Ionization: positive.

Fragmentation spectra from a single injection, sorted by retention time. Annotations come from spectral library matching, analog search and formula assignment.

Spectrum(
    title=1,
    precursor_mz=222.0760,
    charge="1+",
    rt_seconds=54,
    peaks=[(222.0760, 100, "precursor"), (120.0810, 83, "C8H10N+"), (176.0708, 77, "C10H10NO2+ (loss of CH2O2)"), (109.0285, 60, "C6H5O2+"), (166.0864, 50, "C9H12NO2+ (loss of C2O2)"), (148.0758, 33, "C9H10NO+ (loss of C2H2O3)"), (194.0816, 22, "C10H12NO3+ (loss of CO)"), (155.9747, 20), (177.1025, 20), (200.9727, 17), (84.0444, 15, "C4H6NO+"), (177.9565, 13), (68.0498, 13, "C4H6N+"), (113.9638, 10)]
)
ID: The ion is C11H12NO4+. Estimated probability 0.99.

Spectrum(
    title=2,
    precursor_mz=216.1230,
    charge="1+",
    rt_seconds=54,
    peaks=[(142.0501, 100, "C6H8NO3+ (loss of C4H10O)"), (114.0551, 65, "C5H8NO2+"), (198.1129, 60, "C10H16NO3+ (loss of H2O)"), (144.1021, 55, "C7H14NO2+ (loss of C3H4O2)"), (84.0445, 39, "C4H6NO+"), (130.0502, 38, "C5H8NO3+ (loss of C5H10O)"), (216.1229, 29, "precursor"), (116.1071, 18, "C6H14NO+"), (98.0965, 17, "C6H12N+"), (86.0600, 16, "C4H8NO+"), (121.0649, 13, "C8H9O+ (loss of C2H9NO3)"), (69.0702, 10, "C5H9+"), (172.0426, 10), (199.1165, 9)]
)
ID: Ion C10H18NO4+, likely [M+H]+ of C10H17NO4; structure open. Estimated probability 0.93.

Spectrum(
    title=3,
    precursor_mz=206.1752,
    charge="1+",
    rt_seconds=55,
    peaks=[(143.1069, 100, "C8H15O2+ (loss of C2H9NO)"), (125.0963, 36, "C8H13O+ (loss of C2H11NO2)"), (107.0857, 20, "C8H11+ (loss of C2H13NO3)"), (153.0547, 16), (184.9697, 12), (171.0655, 11), (162.0550, 11), (97.1012, 10, "C7H13+"), (184.9300, 9), (125.0599, 8), (71.0494, 8, "C4H7O+"), (116.0530, 7), (111.0440, 6), (190.0861, 6)]
)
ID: Ion C10H24NO3+, likely [M+NH4]+ of C10H20O3; structure open. Estimated probability 0.95.

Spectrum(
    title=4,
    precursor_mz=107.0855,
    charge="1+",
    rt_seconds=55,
    peaks=[(91.0542, 100, "C7H7+ (loss of CH4)"), (107.0856, 86, "precursor"), (79.0544, 80, "C6H7+ (loss of C2H4)"), (105.0700, 41), (67.0546, 7, "C5H7+ (loss of C3H4)"), (65.0389, 6, "C5H5+ (loss of C3H6)"), (80.0577, 6), (92.0576, 6), (95.0492, 5), (97.0076, 5)]
)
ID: The ion is C8H11+. Estimated probability 1.00.

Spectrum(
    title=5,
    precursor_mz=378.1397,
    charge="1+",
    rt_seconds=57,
    peaks=[(199.0605, 100, "C9H11O5+"), (155.0704, 69, "C8H11O3+"), (140.0471, 46, "C7H8O3+•"), (123.0442, 15, "C7H7O2+"), (85.0285, 11, "C4H5O2+"), (200.0640, 10), (181.0499, 9, "C9H9O4+"), (127.0391, 9, "C6H7O3+"), (109.0286, 7, "C6H5O2+"), (95.0492, 7, "C6H7O+"), (145.0497, 7, "C6H9O4+"), (156.0738, 6)]
)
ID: [M+NH4]+ of C15H20O10: Glucosyringic acid, COc1cc(C(=O)O)cc(OC)c1OC1OC(CO)C(O)C(O)C1O, or an isomer much like it. Likely class: Tannins. Estimated probability 0.93.
Chance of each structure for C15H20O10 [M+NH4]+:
- Glucosyringic acid, COc1cc(C(=O)O)cc(OC)c1OC1OC(CO)C(O)C(O)C1O: 40%
- Benzoic acid + 1O, 2MeO, O-Hex, COc1cc(C(=O)OC2OC(CO)C(O)C(O)C2O)cc(OC)c1O: 12%
- other: 48%

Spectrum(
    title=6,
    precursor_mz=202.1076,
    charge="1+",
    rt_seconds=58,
    peaks=[(158.0813, 100, "C7H12NO3+ (loss of C2H4O)"), (125.0600, 45, "C7H9O2+ (loss of C2H7NO2)"), (140.0709, 31, "C7H10NO2+ (loss of C2H6O2)"), (169.0861, 31), (109.0649, 29, "C7H9O+ (loss of C2H7NO3)"), (185.0810, 26, "C9H13O4+ (loss of NH3)"), (72.0811, 23, "C4H10N+"), (167.0703, 22, "C9H11O3+ (loss of H2O + NH3)"), (141.0914, 18, "C8H13O2+ (loss of CH3NO2)"), (139.0758, 14, "C8H11O2+ (loss of CH5NO2)"), (81.0700, 14, "C6H9+"), (121.0650, 13, "C8H9O+ (loss of CH7NO3)"), (149.0600, 11, "C9H9O2+ (loss of 2 H2O + NH3)"), (86.0965, 11, "C5H12N+")]
)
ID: Best ion formula, uncertain: C9H16NO4+. Estimated probability 0.63.

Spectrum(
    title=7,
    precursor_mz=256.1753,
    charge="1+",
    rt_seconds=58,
    peaks=[(89.0598, 100, "C4H9O2+"), (239.1489, 62, "C10H23O6+ (loss of NH3)"), (133.0862, 61, "C6H13O3+"), (240.1520, 7), (177.1122, 6, "C8H17O4+ (loss of C2H9NO2)"), (134.0967, 5), (151.0965, 4, "C6H15O4+"), (90.0632, 4)]
)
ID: C10H22O6, seen as [M+NH4]+; assigned to pentaethylene glycol, OCCOCCOCCOCCOCCO. Likely class: Organooxygen compounds. Estimated probability 0.90.
Chance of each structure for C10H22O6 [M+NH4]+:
- pentaethylene glycol, OCCOCCOCCOCCOCCO: 90%
- other: 10%

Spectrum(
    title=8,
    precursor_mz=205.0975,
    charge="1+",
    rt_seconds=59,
    peaks=[(188.0710, 100, "C11H10NO2+ (loss of NH3)"), (146.0603, 82, "C9H8NO+ (loss of C2H5NO)"), (189.0743, 13), (144.0811, 12, "C10H10N+ (loss of CH3NO2)"), (147.0636, 9), (118.0653, 8, "C8H8N+ (loss of C3H5NO2)"), (159.0917, 7, "C10H11N2+ (loss of CH2O2)"), (132.0811, 5, "C9H10N+ (loss of C2H3NO2)")]
)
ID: [M+H]+ of Tryptophan (C11H12N2O2); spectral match. c12ccccc1c(CC(N)C(=O)O)c[nH]2 Could also be O=C(O)CNCc1c[nH]c2ccccc12.

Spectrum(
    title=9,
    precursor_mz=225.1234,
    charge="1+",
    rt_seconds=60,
    peaks=[(207.1131, 100, "C11H15N2O2+ (loss of H2O)"), (161.1074, 36, "C10H13N2+ (loss of CH2O2 + H2O)"), (225.1234, 23, "precursor"), (208.1167, 10)]
)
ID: Ion C11H17N2O3+, likely [M+H]+ of C11H16N2O3; structure open. Estimated probability 0.90.

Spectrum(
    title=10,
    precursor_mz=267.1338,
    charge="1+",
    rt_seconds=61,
    peaks=[(74.0603, 100, "C3H8NO+"), (166.0864, 58, "C9H12NO2+"), (120.0810, 37, "C8H10N+ phenylalanine immonium"), (267.1343, 18, "precursor"), (221.1288, 10, "C12H17N2O2+ (loss of CH2O2)"), (56.0500, 10, "C3H6N+"), (70.0656, 6, "C4H8N+"), (72.0811, 5, "C4H10N+"), (249.1236, 5, "C13H17N2O3+ (loss of H2O)"), (167.0900, 5), (250.1082, 5), (250.1442, 4)]
)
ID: [M+H]+ of H-Thr-Phe-OH (C13H18N2O4); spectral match. CC(O)C(N)C(=O)NC(Cc1ccccc1)C(=O)O No standard was run, so an isomer is possible.

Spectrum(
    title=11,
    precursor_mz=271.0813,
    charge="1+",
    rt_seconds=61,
    peaks=[(165.0547, 100, "C9H9O3+"), (103.0390, 71, "C4H7O3+"), (207.0655, 59, "C11H11O4+ (loss of CH2O2 + H2O)"), (235.0601, 49, "C12H11O5+ (loss of 2 H2O)"), (225.0756, 48, "C11H13O5+ (loss of CH2O2)"), (183.0656, 46, "C9H11O4+ (loss of C3H4O3)"), (253.0707, 46, "C12H13O6+ (loss of H2O)"), (133.0862, 39), (87.0442, 38, "C4H7O2+"), (151.0393, 37, "C8H7O3+"), (89.0598, 35, "C4H9O2+"), (193.0500, 33, "C10H9O4+ (loss of C2H6O3)"), (101.0234, 32, "C4H5O3+"), (179.0705, 28, "C10H11O3+ (loss of C2H4O4)")]
)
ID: Best formula C12H14O7 as [M+H]+; not identified further.

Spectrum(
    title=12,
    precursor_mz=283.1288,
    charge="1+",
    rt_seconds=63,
    peaks=[(142.0501, 100, "C6H8NO3+"), (238.0710, 45, "C11H12NO5+ (loss of C2H7N)"), (239.1488, 44), (89.0597, 34, "C4H9O2+"), (133.0862, 29, "C6H13O3+"), (114.0553, 21, "C5H8NO2+"), (141.0661, 17, "C6H9N2O2+"), (84.0446, 14, "C4H6NO+"), (164.0708, 11, "C9H10NO2+"), (170.0452, 9, "C7H8NO4+"), (70.0655, 7, "C4H8N+"), (143.0537, 6), (239.0743, 5), (127.0399, 4, "C6H7O3+")]
)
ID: The ion is C13H19N2O5+. Estimated probability 0.93.

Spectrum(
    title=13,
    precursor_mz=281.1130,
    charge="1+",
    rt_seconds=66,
    peaks=[(120.0810, 100, "C8H10N+ phenylalanine immonium"), (166.0864, 75, "C9H12NO2+"), (200.0710, 32, "C12H10NO2+ (loss of CH7NO3)"), (88.0393, 25, "C3H6NO2+"), (235.1076, 22, "C12H15N2O3+ (loss of CH2O2)"), (175.0867, 21, "C10H11N2O+"), (246.0760, 19, "C13H12NO4+ (loss of H2O + NH3)"), (142.0500, 12), (221.0918, 12, "C11H13N2O3+ (loss of C2H4O2)"), (167.0898, 11), (281.1136, 9, "precursor"), (238.0706, 8), (121.0844, 7), (141.0662, 7)]
)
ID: Level 2: Asp-Phe | C13H16N2O5 | [M+H]+ | NC(CC(=O)O)C(=O)NC(Cc1ccccc1)C(=O)O Stereochemistry is not determined.

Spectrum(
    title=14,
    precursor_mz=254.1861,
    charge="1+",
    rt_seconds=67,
    peaks=[(254.1863, 100, "precursor"), (95.0604, 99, "C5H7N2+"), (112.0870, 82, "C5H10N3+"), (236.1757, 52, "C13H22N3O+ (loss of H2O)"), (89.0597, 13), (218.1653, 11, "C13H20N3+ (loss of 2 H2O)"), (237.1790, 9), (239.1486, 9), (96.0636, 8), (227.1753, 7, "C12H23N2O2+ (loss of HCN)"), (167.0855, 6), (87.0441, 6, "C4H7O2+"), (133.0861, 5), (113.0905, 5)]
)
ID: Ion C13H24N3O2+, likely [M+H]+ of C13H23N3O2; structure open. Likely class: Fatty Acyls. Estimated probability 0.96.

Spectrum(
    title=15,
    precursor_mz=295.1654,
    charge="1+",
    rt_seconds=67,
    peaks=[(86.0965, 100, "C5H12N+"), (120.0810, 72, "C8H10N+"), (166.0864, 57, "C9H12NO2+"), (231.1128, 36, "C13H15N2O2+ (loss of C2H8O2)"), (84.0445, 28, "C4H6NO+"), (277.1181, 23), (103.0391, 14, "C4H7O3+"), (102.0550, 10, "C4H8NO2+"), (111.0442, 10, "C6H7O2+"), (182.0813, 7, "C9H12NO3+"), (57.0340, 7, "C3H5O+"), (121.0842, 6), (167.0898, 6), (69.0702, 5, "C5H9+")]
)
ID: Ion C15H23N2O4+, likely [M+H]+ of C15H22N2O4; structure open. Estimated probability 0.95.

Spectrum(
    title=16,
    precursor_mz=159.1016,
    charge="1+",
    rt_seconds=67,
    peaks=[(97.0648, 100, "C6H9O+ (loss of C2H6O2)"), (141.0913, 40, "C8H13O2+ (loss of H2O)"), (113.9638, 40), (128.9510, 11), (131.9745, 10), (81.0700, 9, "C6H9+ (loss of C2H6O3)"), (72.9374, 8), (55.9349, 7), (123.0806, 7, "C8H11O+ (loss of 2 H2O)"), (114.0915, 7), (98.0682, 7), (95.0856, 7, "C7H11+ (loss of CH2O2 + H2O)"), (90.9477, 5), (135.9457, 5)]
)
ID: Ion C8H15O3+, likely [M+H]+ of C8H14O3; structure open. Estimated probability 0.96.

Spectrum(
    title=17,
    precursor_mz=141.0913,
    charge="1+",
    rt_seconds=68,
    peaks=[(97.0648, 100, "C6H9O+ (loss of C2H4O)"), (113.9638, 36), (72.9374, 12), (98.0682, 7), (131.9745, 7), (55.0183, 7, "C3H3O+ (loss of C5H10O)"), (90.9477, 6), (56.9427, 5), (141.0913, 5, "precursor")]
)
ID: The ion is C8H13O2+. Estimated probability 1.00.
Chance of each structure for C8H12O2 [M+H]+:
- ethenyl hex-2-enoate, C=COC(=O)C=CCCC: 23%
- 6-ethenoxyhex-1-en-3-one, C=COCCCC(=O)C=C: 7%
- CCCC=CC(=O)CC=O (in silico): 5%
- 5-oxooct-6-enal, CC=CC(=O)CCCC=O: 4%
- ethenyl 4-methylpent-2-enoate, C=COC(=O)C=CC(C)C: 4%
- other: 57%

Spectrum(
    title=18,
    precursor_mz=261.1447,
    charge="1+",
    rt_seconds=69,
    peaks=[(86.0965, 100, "C5H12N+"), (132.1022, 91, "C6H14NO2+"), (84.0445, 38, "C4H6NO+"), (261.1444, 20, "precursor"), (130.0502, 19, "C5H8NO3+"), (198.1127, 12, "C10H16NO3+ (loss of CH5NO2)"), (244.1180, 12, "C11H18NO5+ (loss of NH3)"), (164.9207, 7), (150.0587, 5), (136.0762, 5), (102.0549, 4, "C4H8NO2+")]
)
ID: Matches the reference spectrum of gamma-Glutamylleucine. Formula C11H20N2O5, ion [M+H]+, structure CC(C)CC(NC(=O)CCC(N)C(=O)O)C(=O)O. Regioisomers cannot be ruled out by MS2. Class: Organic acids and derivatives / Carboxylic acids and derivatives.

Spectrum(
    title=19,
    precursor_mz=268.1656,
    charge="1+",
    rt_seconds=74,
    peaks=[(95.0604, 100, "C5H7N2+"), (268.1655, 66, "precursor"), (112.0870, 38, "C5H10N3+"), (250.1548, 12, "C13H20N3O2+ (loss of H2O)"), (96.0637, 7)]
)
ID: Ion C13H22N3O3+, likely [M+H]+ of C13H21N3O3; structure open. Likely class: Fatty Acyls. Estimated probability 0.98.
Chance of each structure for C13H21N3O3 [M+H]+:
- O=C(O)CCCCCCC(=O)NCCc1cnc[nH]1 (in silico): 18%
- other: 82%

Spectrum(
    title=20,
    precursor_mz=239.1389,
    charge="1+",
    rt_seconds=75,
    peaks=[(175.1232, 100, "C11H15N2+ (loss of CH2O2 + H2O)"), (211.1443, 65, "C11H19N2O2+ (loss of CO)"), (148.1122, 54, "C10H14N+ (loss of C2H5NO3)"), (239.1387, 29, "precursor"), (84.0809, 29, "C5H10N+"), (89.0598, 20), (82.0653, 16, "C5H8N+"), (166.1228, 14, "C10H16NO+ (loss of C2H3NO2)"), (130.0867, 13, "C6H12NO2+"), (193.9305, 13), (176.1267, 13), (163.0754, 12, "C10H11O2+ (loss of C2H8N2O)"), (105.0336, 12, "C7H5O+"), (127.0392, 8, "C6H7O3+")]
)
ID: The ion is C12H19N2O3+. Estimated probability 0.98.

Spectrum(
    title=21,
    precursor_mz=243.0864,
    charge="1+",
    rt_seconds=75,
    peaks=[(155.0703, 100, "C8H11O3+ (loss of C3H4O3)"), (181.0497, 62, "C9H9O4+ (loss of C2H6O2)"), (140.0471, 48, "C7H8O3+•"), (193.0500, 28, "C10H9O4+ (loss of CH6O2)"), (207.0653, 26, "C11H11O4+ (loss of 2 H2O)"), (243.0868, 22, "precursor"), (165.0547, 20, "C9H9O3+ (loss of C2H6O3)"), (225.0757, 20, "C11H13O5+ (loss of H2O)"), (123.0442, 15, "C7H7O2+"), (137.0598, 13, "C8H9O2+"), (179.0704, 11, "C10H11O3+ (loss of CH2O2 + H2O)"), (195.0654, 10, "C10H11O4+ (loss of CH4O2)"), (156.0737, 10), (61.0288, 9, "C2H5O2+")]
)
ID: Ion C11H15O6+, likely [M+H]+ of C11H14O6; structure open. Likely class: Organooxygen compounds. Estimated probability 0.97.
Chance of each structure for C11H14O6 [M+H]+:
- 2,3-dihydroxy-1-(4-hydroxy-3,5-dimethoxyphenyl)propan-1-one, COc1cc(C(=O)C(O)CO)cc(OC)c1O: 48%
- methyl 2-hydroxy-2-(4-hydroxy-3,5-dimethoxyphenyl)acetate, COC(=O)C(O)c1cc(OC)c(O)c(OC)c1: 4%
- other: 48%

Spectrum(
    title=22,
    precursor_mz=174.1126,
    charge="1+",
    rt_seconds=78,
    peaks=[(97.0648, 100, "C6H9O+ (loss of C2H7NO2)"), (141.0912, 24), (125.0027, 23), (139.0756, 17, "C8H11O2+ (loss of H2O + NH3)"), (111.0805, 16, "C7H11O+ (loss of CH5NO2)"), (106.9920, 14), (69.0701, 13, "C5H9+"), (157.0858, 10, "C8H13O3+ (loss of NH3)"), (146.0601, 9), (87.0441, 9, "C4H7O2+ (loss of C4H9NO)"), (86.0059, 8), (156.1019, 7, "C8H14NO2+ (loss of H2O)"), (123.0806, 7), (128.0166, 7)]
)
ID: Ion C8H16NO3+, likely [M+NH4]+ of C8H12O3; structure open. Estimated probability 0.79.

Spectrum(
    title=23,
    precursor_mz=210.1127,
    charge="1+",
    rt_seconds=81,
    peaks=[(149.0599, 100, "C9H9O2+ (loss of C2H7NO)"), (105.0336, 71, "C7H5O+"), (210.1127, 70, "precursor"), (96.0444, 62, "C5H6NO+"), (193.9305, 16), (70.0654, 13, "C4H8N+"), (86.0965, 9, "C5H12N+"), (69.0702, 9, "C5H9+"), (87.0441, 7, "C4H7O2+"), (93.0698, 7, "C7H9+"), (151.0392, 6, "C8H7O3+ (loss of C3H9N)"), (188.9249, 6), (192.1023, 6, "C11H14NO2+ (loss of H2O)"), (186.9672, 6)]
)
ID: The ion is C11H16NO3+. Estimated probability 0.96.
Chance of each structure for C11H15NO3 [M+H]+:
- N,N-bis(2-hydroxyethyl)benzamide, O=C(c1ccccc1)N(CCO)CCO: 22%
- other: 78%

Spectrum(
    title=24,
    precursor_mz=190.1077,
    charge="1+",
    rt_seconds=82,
    peaks=[(137.0601, 100, "C8H9O2+ (loss of 2 H2O + NH3)"), (173.0811, 85, "C8H13O4+ (loss of NH3)"), (155.0704, 56, "C8H11O3+ (loss of H2O + NH3)"), (81.0700, 46, "C6H9+"), (127.0756, 34, "C7H11O2+ (loss of CH5NO2)"), (109.0650, 23, "C7H9O+ (loss of CH7NO3)"), (130.0502, 17), (167.9774, 16), (111.0442, 11, "C6H7O2+ (loss of C2H9NO2)"), (145.0864, 10, "C7H13O3+ (loss of CH3NO)"), (190.1083, 9, "precursor"), (139.9829, 9), (174.0848, 8), (146.0604, 8)]
)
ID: Ion C8H16NO4+, likely [M+NH4]+ of C8H12O4; structure open. Estimated probability 0.94.

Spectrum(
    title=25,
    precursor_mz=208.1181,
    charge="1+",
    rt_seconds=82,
    peaks=[(127.0756, 100, "C7H11O2+ (loss of CH7NO3)"), (155.1067, 84), (96.0444, 65), (81.0700, 52, "C6H9+"), (145.0863, 51, "C7H13O3+ (loss of CH5NO2)"), (181.0973, 32), (173.0816, 31, "C8H13O4+ (loss of H2O + NH3)"), (184.9700, 28), (109.0652, 27, "C7H9O+ (loss of CH9NO4)"), (84.9599, 23), (105.0338, 21, "C7H5O+"), (149.0965, 20), (59.0497, 19, "C3H7O+"), (70.0655, 18)]
)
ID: The ion is C8H18NO5+. Estimated probability 0.97.

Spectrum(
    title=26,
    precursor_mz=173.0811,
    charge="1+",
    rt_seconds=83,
    peaks=[(137.0600, 100, "C8H9O2+ (loss of 2 H2O)"), (81.0701, 85, "C6H9+ (loss of C2H4O4)"), (109.0650, 78, "C7H9O+ (loss of CH2O2 + H2O)"), (97.0649, 70, "C6H9O+ (loss of C2H4O3)"), (127.0756, 39, "C7H11O2+ (loss of CH2O2)"), (111.0442, 31, "C6H7O2+ (loss of C2H6O2)"), (95.0491, 26, "C6H7O+ (loss of C2H6O3)"), (155.0705, 26, "C8H11O3+ (loss of H2O)"), (100.1121, 26), (128.1437, 24), (149.9404, 22), (150.0143, 20), (122.0194, 17), (155.1068, 17)]
)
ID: Formula only (level 4): ion C8H13O4+; adduct uncertain. Possibly an in-source product of 24.

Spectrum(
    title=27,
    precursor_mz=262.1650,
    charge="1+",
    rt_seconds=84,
    peaks=[(70.0654, 100), (86.0965, 22), (95.0491, 19, "C6H7O+"), (209.1174, 19, "C12H17O3+ (loss of 2 H2O + NH3)"), (164.9207, 17), (166.0863, 14, "C9H12NO2+ (loss of C3H12O3)"), (151.0756, 14, "C9H11O2+"), (95.0856, 12, "C7H11+"), (109.0648, 11, "C7H9O+"), (164.9303, 10), (87.0443, 10, "C4H7O2+"), (149.0963, 9, "C10H13O+"), (153.0914, 9, "C9H13O2+"), (244.1538, 8, "C12H22NO4+ (loss of H2O)")]
)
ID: The ion is C12H24NO5+. Estimated probability 0.98.

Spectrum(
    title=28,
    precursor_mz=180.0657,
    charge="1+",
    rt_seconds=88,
    peaks=[(108.0445, 100, "C6H6NO+ (loss of C3H4O2)"), (111.9685, 50), (152.0708, 43, "C8H10NO2+ (loss of CO)"), (134.0603, 38, "C8H8NO+ (loss of CH2O2)"), (120.0810, 36), (85.0285, 24, "C4H5O2+ (loss of C5H5NO)"), (106.0653, 19, "C7H8N+ (loss of C2H2O3)"), (139.9636, 15), (129.9793, 13), (180.0653, 10, "precursor"), (127.0392, 9, "C6H7O3+ (loss of C3H3N)"), (105.0335, 9, "C7H5O+ (loss of C2H5NO2)"), (157.9742, 9), (163.0390, 7, "C9H7O3+ (loss of NH3)")]
)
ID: The ion is C9H10NO3+. Estimated probability 0.98.
Chance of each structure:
- 2-[2-formyl-5-(hydroxymethyl)pyrrol-1-yl]propanoic acid, CC(C(=O)O)n1c(C=O)ccc1CO as [M+H-H2O]+ (in silico): 9%
- CC1C(=O)OCc2ccc(C=O)n21 as [M+H]+: 8%
- other: 83%

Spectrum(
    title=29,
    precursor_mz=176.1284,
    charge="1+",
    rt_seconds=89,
    peaks=[(141.0913, 100, "C8H13O2+ (loss of H2O + NH3)"), (123.0806, 28, "C8H11O+ (loss of 2 H2O + NH3)"), (128.9509, 24), (125.0027, 19), (95.0855, 16, "C7H11+ (loss of CH7NO3)"), (97.0649, 16, "C6H9O+ (loss of C2H9NO2)"), (106.9921, 13), (81.0700, 12, "C6H9+ (loss of C2H9NO3)"), (146.9616, 10), (158.0031, 9), (142.0948, 9), (135.9456, 8), (172.9523, 7), (85.0286, 7, "C4H5O2+ (loss of C4H13NO)")]
)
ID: Ion C8H18NO3+, likely [M+NH4]+ of C8H14O3; structure open. Estimated probability 0.93.
Chance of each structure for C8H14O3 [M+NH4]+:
- 5-ethyl-5-[(1R)-1-hydroxyethyl]oxolan-2-one, CCC1(C(C)O)CCC(=O)O1: 5%
- 4-ethyl-5-oxohexanoic acid, CCC(CCC(=O)O)C(C)=O: 5%
- 6-(1-hydroxyethyl)-5-methyloxan-2-one, CC(O)C1OC(=O)CCC1C: 4%
- other: 86%

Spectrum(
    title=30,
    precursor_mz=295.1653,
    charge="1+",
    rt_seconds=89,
    peaks=[(136.0760, 100, "C8H10NO+"), (86.0965, 10, "C5H12N+"), (137.0793, 10), (295.1656, 6, "precursor"), (119.0493, 5, "C8H7O+")]
)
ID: [M+H]+ of C15H22N2O4: H-Tyr-Leu-OH, CC(C)CC(NC(=O)C(N)Cc1ccc(O)cc1)C(=O)O, or an isomer much like it. Likely class: Carboxylic acids and derivatives. Estimated probability 0.93.
Chance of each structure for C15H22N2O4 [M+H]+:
- H-Tyr-Leu-OH, CC(C)CC(NC(=O)C(N)Cc1ccc(O)cc1)C(=O)O: 34%
- H-Tyr-Ile-OH, CCC(C)C(NC(=O)C(N)Cc1ccc(O)cc1)C(=O)O: 9%
- other: 57%

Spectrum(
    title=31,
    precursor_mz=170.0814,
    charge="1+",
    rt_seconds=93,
    peaks=[(124.0760, 100, "C7H10NO+ (loss of CH2O2)"), (100.1121, 55), (148.9771, 44), (130.9667, 41), (109.0649, 31, "C7H9O+ (loss of CH3NO2)"), (89.0710, 30), (111.0441, 22, "C6H7O2+ (loss of C2H5NO)"), (111.0805, 19, "C7H11O+ (loss of CHNO2)"), (72.0446, 17, "C3H6NO+ (loss of C5H6O2)"), (170.0810, 14, "precursor"), (81.0700, 13, "C6H9+ (loss of C2H3NO3)"), (142.1465, 13), (123.0805, 12), (125.0965, 12)]
)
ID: The ion is C8H12NO3+. Estimated probability 0.99.

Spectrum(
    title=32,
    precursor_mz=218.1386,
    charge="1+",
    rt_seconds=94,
    peaks=[(183.1018, 100, "C10H15O3+ (loss of H2O + NH3)"), (99.0440, 29, "C5H7O2+"), (165.0910, 25, "C10H13O2+ (loss of 2 H2O + NH3)"), (155.1067, 12, "C9H15O2+ (loss of CH5NO2)"), (184.1051, 12), (127.0755, 7, "C7H11O2+ (loss of C3H9NO2)"), (137.0963, 6, "C9H13O+ (loss of CH7NO3)"), (123.0805, 6, "C8H11O+ (loss of C2H9NO3)"), (172.9521, 5), (141.0912, 5, "C8H13O2+ (loss of C2H7NO2)"), (125.0596, 4, "C7H9O2+ (loss of C3H11NO2)")]
)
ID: Ion C10H20NO4+, likely [M+NH4]+ of C10H16O4; structure open. Estimated probability 0.99.
Chance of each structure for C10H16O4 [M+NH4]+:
- 6,9-dioxo-decanoic acid, CC(=O)CCC(=O)CCCCC(=O)O: 18%
- other: 82%

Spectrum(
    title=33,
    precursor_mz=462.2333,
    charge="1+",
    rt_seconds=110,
    peaks=[(265.1432, 100, "C15H21O4+"), (247.1329, 32, "C15H19O3+"), (266.1473, 12), (135.0806, 10, "C9H11O+"), (175.0756, 10, "C11H11O2+"), (203.1071, 9, "C13H15O2+"), (159.1170, 7, "C12H15+"), (175.1121, 7, "C12H15O+"), (187.1122, 6, "C13H15O+"), (201.1277, 6, "C14H17O+"), (161.0961, 5, "C11H13O+"), (229.1226, 5, "C15H17O2+"), (165.0910, 5, "C10H13O2+"), (217.1229, 5, "C14H17O2+")]
)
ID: Ion C21H36NO10+, likely [M+NH4]+ of C21H32O10; structure open. Likely class: Prenol lipids. Estimated probability 0.97.
Chance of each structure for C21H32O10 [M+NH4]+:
- dihydrophaseic acid 4-O-glucoside, CC(C=CC1(O)C2(C)COC1(C)CC(OC1OC(CO)C(O)C(O)C1O)C2)=CC(=O)O: 27%
- CC1C2(OC3OC(CO)C(O)C(O)C3O)CC34CC(=O)OC3(CC(O)C4C)C1(C)CO2: 5%
- other: 68%
